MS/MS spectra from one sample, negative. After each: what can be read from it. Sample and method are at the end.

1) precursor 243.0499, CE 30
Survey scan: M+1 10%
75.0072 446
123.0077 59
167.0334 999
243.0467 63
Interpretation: The ion is C10H11O7-. It comes off at 348 s.
Peak formulas, by exact mass: 75.0072: C2H3O3-; 167.0334: C8H7O4-; 243.0467: precursor

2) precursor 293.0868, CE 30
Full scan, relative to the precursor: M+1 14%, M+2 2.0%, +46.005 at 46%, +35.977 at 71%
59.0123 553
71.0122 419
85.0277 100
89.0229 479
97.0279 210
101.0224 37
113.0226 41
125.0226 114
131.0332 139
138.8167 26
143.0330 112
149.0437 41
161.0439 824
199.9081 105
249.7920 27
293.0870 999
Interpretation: Ion C11H17O9-, likely [M-H]- of C11H18O9; structure open. It comes off at 349 s.
Peak formulas, by exact mass: 59.0123: C2H3O2-; 71.0122: C3H3O2-; 85.0277: C4H5O2-; 89.0229: C3H5O3-; 97.0279: C5H5O2-; 101.0224: C4H5O3-; 113.0226: C5H5O3-; 125.0226: C6H5O3-; 131.0332: C5H7O4-; 143.0330: C6H7O4-; 149.0437: C5H9O5-; 161.0439: C6H9O5-; 293.0870: precursor

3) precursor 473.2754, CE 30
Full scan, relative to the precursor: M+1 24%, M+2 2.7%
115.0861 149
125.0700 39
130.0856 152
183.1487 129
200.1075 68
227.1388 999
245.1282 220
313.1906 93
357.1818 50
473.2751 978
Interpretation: The ion is C25H37N4O5-. Class: Polypeptides. It comes off at 349 s.
Peak formulas, by exact mass: 115.0861: C5H11N2O-; 130.0856: C6H12NO2-; 183.1487: C10H19N2O-; 200.1075: C13H14NO-; 227.1388: C11H19N2O3-; 245.1282: C14H17N2O2-; 473.2751: precursor

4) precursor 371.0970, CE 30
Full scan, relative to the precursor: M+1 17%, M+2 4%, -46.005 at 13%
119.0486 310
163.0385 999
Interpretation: The ion is C16H19O10-. It comes off at 352 s.
Peak formulas, by exact mass: 119.0486: C8H7O-; 163.0385: C9H7O3-

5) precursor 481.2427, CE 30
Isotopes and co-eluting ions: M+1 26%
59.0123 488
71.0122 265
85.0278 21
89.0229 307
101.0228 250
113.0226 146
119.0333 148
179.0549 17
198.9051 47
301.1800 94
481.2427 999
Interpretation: Ion C25H37O9-, likely [M-H]- of C25H38O9; structure open. It comes off at 353 s.
Peak formulas, by exact mass: 59.0123: C2H3O2-; 71.0122: C3H3O2-; 85.0278: C4H5O2-; 89.0229: C3H5O3-; 101.0228: C4H5O3-; 113.0226: C5H5O3-; 119.0333: C4H7O4-; 301.1800: C19H25O3-; 481.2427: precursor
Candidates for C25H38O9 [M-H]-, with the chance of each: 17% 2-Glucopyranosylatractyligenin, C=C1C2CCC3C4(C)CC(OC5OC(CO)C(O)C(O)C5O)CC(C(=O)O)C4CCC3(C2)C1O; 11% Fraxinuacidoside, CC1=CC(C2=C(C)CCC(OC3OC(CO)C(O)C(O)C3O)C2(C)C)C(C=C(C)C(=O)O)OC1; 72% other

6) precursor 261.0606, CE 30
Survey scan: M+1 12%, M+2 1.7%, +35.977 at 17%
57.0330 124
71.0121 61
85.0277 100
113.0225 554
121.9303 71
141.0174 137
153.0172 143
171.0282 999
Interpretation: Ion C10H13O8-, likely [M-H]- of C10H14O8; structure open. It comes off at 353 s.
Peak formulas, by exact mass: 57.0330: C3H5O-; 71.0121: C3H3O2-; 85.0277: C4H5O2-; 113.0225: C5H5O3-; 141.0174: C6H5O4-; 153.0172: C7H5O4-; 171.0282: C7H7O5-

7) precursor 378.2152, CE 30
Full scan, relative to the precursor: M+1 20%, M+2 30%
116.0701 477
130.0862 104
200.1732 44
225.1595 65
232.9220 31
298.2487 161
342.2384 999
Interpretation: Ion C17H33ClN3O4-, likely [M+Cl]- of C17H33N3O4; structure open. It comes off at 354 s.
Peak formulas, by exact mass: 116.0701: C5H10NO2-; 130.0862: C6H12NO2-; 200.1732: C10H22N3O-; 225.1595: C12H21N2O2-; 298.2487: C16H32N3O2-; 342.2384: C17H32N3O4-

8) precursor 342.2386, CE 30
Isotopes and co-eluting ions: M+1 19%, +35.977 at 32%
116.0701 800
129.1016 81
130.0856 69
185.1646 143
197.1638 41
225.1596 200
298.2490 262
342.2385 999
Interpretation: The ion is C17H32N3O4-. It comes off at 356 s.
Peak formulas, by exact mass: 116.0701: C5H10NO2-; 129.1016: C6H13N2O-; 130.0856: C6H12NO2-; 185.1646: C10H21N2O-; 197.1638: C11H21N2O-; 225.1596: C12H21N2O2-; 298.2490: C16H32N3O2-; 342.2385: precursor

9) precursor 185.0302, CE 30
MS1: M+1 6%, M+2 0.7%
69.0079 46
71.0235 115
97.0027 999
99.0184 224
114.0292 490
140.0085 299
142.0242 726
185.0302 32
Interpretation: Tentative composition C5H5N4O4-. It comes off at 359 s.
Peak formulas, by exact mass: 69.0079: C2HN2O-; 71.0235: C2H3N2O-; 97.0027: C3HN2O2-; 99.0184: C3H3N2O2-; 114.0292: C3H4N3O2-; 140.0085: C4H2N3O3-; 142.0242: C4H4N3O3-; 185.0302: precursor

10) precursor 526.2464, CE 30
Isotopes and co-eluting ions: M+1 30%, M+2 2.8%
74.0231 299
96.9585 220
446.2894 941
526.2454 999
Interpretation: Ion C26H40NO8S-, likely [M-H]- of C26H41NO8S; structure open. Class: Steroids and steroid derivatives. It comes off at 362 s.
Peak formulas, by exact mass: 74.0231: C2H4NO2-; 96.9585: HO4S-; 446.2894: C26H40NO5-; 526.2454: precursor
Candidates for C26H41NO8S [M-H]-, with the chance of each: 11% CC(CCC(=O)NCC(=O)O)C1CCC2C3C(=O)CC4CC(OS(=O)(=O)O)CCC4(C)C3CCC12C (in silico); 89% other

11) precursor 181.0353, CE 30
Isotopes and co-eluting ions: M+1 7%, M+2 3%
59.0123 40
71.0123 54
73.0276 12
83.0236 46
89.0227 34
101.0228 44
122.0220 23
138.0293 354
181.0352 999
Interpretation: Ion C6H5N4O3-, likely [M-H]- of C6H6N4O3; structure open. Class: Imidazopyrimidines. It comes off at 364 s.
Peak formulas, by exact mass: 59.0123: C2H3O2-; 71.0123: C3H3O2-; 83.0236: C3H3N2O-; 138.0293: C5H4N3O2-; 181.0352: precursor
Candidates for C6H6N4O3 [M-H]-, with the chance of each: 30% 1-methyluric acid, Cn1c(=O)[nH]c2[nH]c(=O)[nH]c2c1=O; 12% 9-Methyluric acid, Cn1c(=O)[nH]c2c(=O)[nH]c(=O)[nH]c21; 8% 7-hydroxy-4a,5-dihydro-1H-pteridine-2,4-dione, O=C1NC(=O)C2NC=C(O)N=C2N1; 7% 7-Methyluric acid, Cn1c(=O)[nH]c2[nH]c(=O)[nH]c(=O)c21; 7% 3-methyluric acid, Cn1c(=O)[nH]c(=O)c2[nH]c(=O)[nH]c21; 36% other

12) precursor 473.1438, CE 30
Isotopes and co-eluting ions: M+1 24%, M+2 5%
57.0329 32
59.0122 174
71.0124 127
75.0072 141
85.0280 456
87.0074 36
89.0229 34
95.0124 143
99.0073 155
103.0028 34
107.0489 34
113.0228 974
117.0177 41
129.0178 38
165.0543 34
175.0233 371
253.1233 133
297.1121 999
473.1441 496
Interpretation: The ion is C24H25O10-. It comes off at 365 s.
Peak formulas, by exact mass: 59.0122: C2H3O2-; 71.0124: C3H3O2-; 75.0072: C2H3O3-; 85.0280: C4H5O2-; 95.0124: C5H3O2-; 99.0073: C4H3O3-; 113.0228: C5H5O3-; 117.0177: C4H5O4-; 175.0233: C6H7O6-; 297.1121: C18H17O4-; 473.1441: precursor

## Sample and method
Organism or sample type: Homo sapiens
Instrument: Thermo Q Exactive Plus Orbitrap
Time: time point 8
Method: HILIC, negative mode
Material: jejunum lumen supernatant
Sample metadata: factor: Time point 8
Data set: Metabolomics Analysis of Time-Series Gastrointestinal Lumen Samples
